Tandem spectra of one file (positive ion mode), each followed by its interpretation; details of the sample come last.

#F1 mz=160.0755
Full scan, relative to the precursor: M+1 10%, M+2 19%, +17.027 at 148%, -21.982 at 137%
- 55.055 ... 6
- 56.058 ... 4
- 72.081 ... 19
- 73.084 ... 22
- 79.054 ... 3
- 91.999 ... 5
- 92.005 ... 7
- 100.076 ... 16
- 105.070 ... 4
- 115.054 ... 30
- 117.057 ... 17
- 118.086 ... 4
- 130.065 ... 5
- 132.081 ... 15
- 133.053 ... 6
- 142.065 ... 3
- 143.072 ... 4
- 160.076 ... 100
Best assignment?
The ion is C10H10NO+. May be an in-source fragment. Confidence 1.00. Retention 17.3 min. Energy setting: 53.
Fragment ions: 160.076 C10H10NO+ precursor; 142.065 C10H8N+ (loss of H2O); 133.053 C8H7NO+•; 132.081 C9H10N+ (loss of CO); 130.065 C9H8N+ (loss of CH2O); 117.057 C8H7N+•; 115.054 C9H7+ (loss of CH3NO); 105.070 C8H9+ (loss of C2HNO); 79.054 C6H7+ (loss of C4H3NO); 55.055 C4H7+ (loss of C6H3NO)

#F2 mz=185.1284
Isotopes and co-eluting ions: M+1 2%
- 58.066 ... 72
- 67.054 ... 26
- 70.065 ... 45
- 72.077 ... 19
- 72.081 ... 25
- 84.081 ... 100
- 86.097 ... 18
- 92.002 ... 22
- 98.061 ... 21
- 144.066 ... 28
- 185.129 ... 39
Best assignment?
The ion is C9H17N2O2+. Confidence 0.99. Retention 17.0 min. Energy setting: 53.
Fragment ions: 185.129 C9H17N2O2+ precursor; 98.061 C5H8NO+ (loss of C4H9NO); 86.097 C5H12N+ (loss of C4H5NO2); 84.081 C5H10N+ (loss of C4H7NO2); 72.081 C4H10N+ (loss of C5H7NO2); 70.065 C4H8N+ (loss of C5H9NO2); 67.054 C5H7+ (loss of C4H10N2O2); 58.066 C3H8N+ (loss of C6H9NO2)

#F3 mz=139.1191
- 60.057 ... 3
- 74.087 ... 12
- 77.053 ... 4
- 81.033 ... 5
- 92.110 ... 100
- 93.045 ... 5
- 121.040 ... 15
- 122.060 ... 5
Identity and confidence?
No annotation. Retention 15.2 min. Energy setting: 53.

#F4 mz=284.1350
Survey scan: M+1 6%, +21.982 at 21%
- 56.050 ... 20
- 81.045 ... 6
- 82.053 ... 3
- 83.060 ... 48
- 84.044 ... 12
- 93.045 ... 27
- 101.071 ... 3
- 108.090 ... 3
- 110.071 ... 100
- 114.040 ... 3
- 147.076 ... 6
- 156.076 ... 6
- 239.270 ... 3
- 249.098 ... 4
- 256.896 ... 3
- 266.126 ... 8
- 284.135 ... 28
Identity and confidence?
C11H18N5O4+; most likely C11H17N5O4 as [M+H]+. No structure assigned. Likely class: Carboxylic acids and derivatives. Confidence 0.99. Retention 17.6 min. Energy setting: 53.
Chance of each structure for C11H17N5O4 [M+H]+: 0.45 Histidylglutamine, NC(=O)CCC(NC(=O)C(N)Cc1c[nH]cn1)C(=O)O; 0.55 something else
Fragment ions: 284.135 C11H18N5O4+ precursor; 266.126 C11H16N5O3+ (loss of H2O); 147.076 C5H11N2O3+ (loss of C6H7N3O); 110.071 C5H8N3+ (loss of C6H10N2O4); 93.045 C5H5N2+ (loss of C6H13N3O4); 84.044 C4H6NO+; 83.060 C4H7N2+; 81.045 C4H5N2+; 56.050 C3H6N+

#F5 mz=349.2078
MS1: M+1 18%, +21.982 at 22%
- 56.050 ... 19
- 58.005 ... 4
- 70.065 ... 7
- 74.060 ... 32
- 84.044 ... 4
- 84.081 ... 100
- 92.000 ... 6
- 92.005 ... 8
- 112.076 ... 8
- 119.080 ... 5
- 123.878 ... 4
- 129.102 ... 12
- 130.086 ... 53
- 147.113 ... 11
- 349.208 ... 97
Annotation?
C14H29N4O6+; most likely C14H28N4O6 as [M+H]+. No structure assigned. Confidence 0.96. Retention 18.1 min. Energy setting: 53.
Chance of each structure for C14H28N4O6 [M+H]+: 0.47 Thr-Thr-Lys, CC(O)C(N)C(=O)NC(C(=O)NC(CCCCN)C(=O)O)C(C)O; 0.04 Thr-Lys-Thr, CC(O)C(N)C(=O)NC(CCCCN)C(=O)NC(C(=O)O)C(C)O; 0.49 something else
Fragment ions: 349.208 C14H29N4O6+ precursor; 147.113 C6H15N2O2+; 130.086 C6H12NO2+; 129.102 C6H13N2O+; 112.076 C6H10NO+; 84.081 C5H10N+; 84.044 C4H6NO+; 74.060 C3H8NO+; 70.065 C4H8N+; 56.050 C3H6N+

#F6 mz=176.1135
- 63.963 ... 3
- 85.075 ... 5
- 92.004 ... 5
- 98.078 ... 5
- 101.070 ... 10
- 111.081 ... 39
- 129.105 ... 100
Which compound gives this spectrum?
Unassigned. Retention 16.2 min. Energy setting: 53.

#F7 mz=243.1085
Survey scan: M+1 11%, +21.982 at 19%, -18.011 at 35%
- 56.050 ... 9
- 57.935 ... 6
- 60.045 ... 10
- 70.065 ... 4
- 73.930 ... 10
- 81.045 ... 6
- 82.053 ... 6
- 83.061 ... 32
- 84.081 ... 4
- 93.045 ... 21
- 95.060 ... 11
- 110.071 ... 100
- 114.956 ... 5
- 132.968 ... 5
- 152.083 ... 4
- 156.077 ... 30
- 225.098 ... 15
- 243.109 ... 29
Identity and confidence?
The ion is C9H15N4O4+. Confidence 1.00. Retention 17.8 min. Energy setting: 53.
Fragment ions: 243.109 C9H15N4O4+ precursor; 225.098 C9H13N4O3+ (loss of H2O); 156.077 C6H10N3O2+ (loss of C3H5NO2); 152.083 C7H10N3O+ (loss of C2H5NO3); 110.071 C5H8N3+ (loss of C4H7NO4); 95.060 C5H7N2+ (loss of C4H8N2O4); 93.045 C5H5N2+ (loss of C4H10N2O4); 84.081 C5H10N+ (loss of C4H5N3O4); 83.061 C4H7N2+ (loss of C5H8N2O4); 81.045 C4H5N2+ (loss of C5H10N2O4); 70.065 C4H8N+ (loss of C5H7N3O4); 60.045 C2H6NO+ (loss of C7H9N3O3); 56.050 C3H6N+ (loss of C6H9N3O4)

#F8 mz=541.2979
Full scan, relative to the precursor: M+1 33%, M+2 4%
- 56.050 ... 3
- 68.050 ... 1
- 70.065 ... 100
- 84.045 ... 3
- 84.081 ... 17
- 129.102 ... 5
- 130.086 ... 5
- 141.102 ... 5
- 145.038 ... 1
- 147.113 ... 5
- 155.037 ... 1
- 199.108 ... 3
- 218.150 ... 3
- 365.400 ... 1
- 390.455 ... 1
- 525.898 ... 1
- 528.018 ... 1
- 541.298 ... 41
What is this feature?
The ion is C24H41N6O8+. Confidence 1.00. Retention 15.9 min. Energy setting: 53.
Fragment ions: 541.298 C24H41N6O8+ precursor; 147.113 C6H15N2O2+; 141.102 C7H13N2O+; 130.086 C6H12NO2+; 129.102 C6H13N2O+; 84.081 C5H10N+; 70.065 C4H8N+

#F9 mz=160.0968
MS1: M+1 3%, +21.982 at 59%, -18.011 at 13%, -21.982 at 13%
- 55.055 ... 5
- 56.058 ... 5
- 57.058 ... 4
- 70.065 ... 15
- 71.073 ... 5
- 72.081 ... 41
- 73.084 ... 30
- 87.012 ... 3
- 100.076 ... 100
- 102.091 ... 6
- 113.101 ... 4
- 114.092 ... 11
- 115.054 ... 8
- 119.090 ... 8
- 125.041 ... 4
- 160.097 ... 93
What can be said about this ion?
The ion is C7H14NO3+. Confidence 0.99. Retention 15.0 min. Energy setting: 53.
Fragment ions: 160.097 C7H14NO3+ precursor; 114.092 C6H12NO+ (loss of CH2O2); 102.091 C5H12NO+ (loss of C2H2O2); 100.076 C5H10NO+ (loss of C2H4O2); 72.081 C4H10N+ (loss of C3H4O3); 70.065 C4H8N+ (loss of C3H6O3); 55.055 C4H7+ (loss of C3H7NO3)

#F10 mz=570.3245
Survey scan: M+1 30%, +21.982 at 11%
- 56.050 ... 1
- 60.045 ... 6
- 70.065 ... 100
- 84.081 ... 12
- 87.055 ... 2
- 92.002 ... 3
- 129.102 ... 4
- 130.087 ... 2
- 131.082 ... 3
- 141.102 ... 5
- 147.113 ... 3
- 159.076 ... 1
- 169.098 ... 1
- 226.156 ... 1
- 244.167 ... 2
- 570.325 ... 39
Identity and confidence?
The ion is C25H44N7O8+. Confidence 0.96. Retention 16.8 min. Energy setting: 53.
Fragment ions: 570.325 C25H44N7O8+ precursor; 141.102 C7H13N2O+; 84.081 C5H10N+; 70.065 C4H8N+; 60.045 C2H6NO+

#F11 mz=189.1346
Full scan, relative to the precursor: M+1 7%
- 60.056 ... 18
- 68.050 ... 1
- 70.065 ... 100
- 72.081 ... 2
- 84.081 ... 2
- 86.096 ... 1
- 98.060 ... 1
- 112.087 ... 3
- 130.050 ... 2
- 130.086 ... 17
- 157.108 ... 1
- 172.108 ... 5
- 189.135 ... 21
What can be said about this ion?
Level 3: C7H16N4O2 | [M+H]+ | Arginine methyl ester or isomer | COC(=O)C(N)CCCN=C(N)N. Retention 18.1 min. Energy setting: 53.
Fragment ions: 189.135 C7H17N4O2+ precursor; 172.108 C7H14N3O2+ (loss of NH3); 157.108 C6H13N4O+ (loss of CH4O); 130.086 C6H12NO2+ (loss of CH5N3); 112.087 C5H10N3+ (loss of C2H7NO2); 70.065 C4H8N+ (loss of C3H9N3O2)

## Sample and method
Sample origin: Mus musculus
MS platform: Thermo Q Exactive Orbitrap
Preparation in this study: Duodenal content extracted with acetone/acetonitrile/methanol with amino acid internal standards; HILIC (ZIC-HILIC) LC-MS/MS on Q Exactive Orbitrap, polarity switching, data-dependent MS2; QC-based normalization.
Sample: treatment: vehicle (saline); material: duodenum intestinal content; time: 4 h after injection; sample source: Intestinal content; treatment group: Vehicle
Title: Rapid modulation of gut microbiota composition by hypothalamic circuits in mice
